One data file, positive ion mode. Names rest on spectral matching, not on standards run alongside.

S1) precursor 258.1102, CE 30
strong (>30%): 104.1072 [C5H14NO+]
medium (5-30%): 258.1097 [C8H21NO6P+ (precursor)] 124.9998 [C2H6O4P+] 184.0729 [C5H15NO4P+] 141.0713 140.0680 86.0968 [C5H12N+]
weak (<5%): 60.0814 [C3H10N+]
Call: [M+H]+ of Glycero-3-phosphocholine (C8H20NO6P); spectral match. C[N+](C)(C)CCOP(=O)([O-])OCC(O)CO. (Lipids and lipid-like molecules / Glycerophospholipids).

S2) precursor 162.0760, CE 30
strong (>30%): 162.0758 [C6H12NO4+ (precursor)]
medium (5-30%): 58.0657 [C3H8N+]
weak (<5%): 103.0630 102.0552 [C4H8NO2+] 74.0605 [C3H8NO+] 159.9594
Call: The ion is C6H12NO4+. Class: Carboxylic acids and derivatives.

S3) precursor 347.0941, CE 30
strong (>30%): 347.0935 [C10H23N2O7S2+ (precursor)]
medium (5-30%): 112.0997 239.1056 221.0951 [C8H17N2O3S+]
weak (<5%): 196.0636 [C6H14NO4S+] 84.0813 [C5H10N+] 192.0559 164.0373 [C5H10NO3S+] 113.1074 [C6H13N2+] 70.0657 [C4H8N+] 97.0763 [C5H9N2+] 288.0879 322.9497 266.8752
Call: Likely formula C10H22N2O7S2 ([M+H]+, ion C10H23N2O7S2+). Class: Diazinanes.
Structure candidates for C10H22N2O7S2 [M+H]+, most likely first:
  O=S(=O)(O)CCOCCN1CCN(CCS(=O)(=O)O)CC1 (in silico): 21%
  O=S(=O)(O)CCOS(=O)(=O)CCN1CCN(CCO)CC1: 5%
  something else: 74%

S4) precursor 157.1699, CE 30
strong (>30%): 58.0657 [C3H8N+] 140.1430 [C9H18N+] 157.1696 [C9H21N2+ (precursor)]
medium (5-30%): 84.0812 [C5H10N+ tetrahydropyridinium (piperidine type)]
Call: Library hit: 4-Amino-2,2,6,6-tetramethylpyridine; C9H20N2; [M+H]+; CC1(C)CC(N)CC(C)(C)N1.
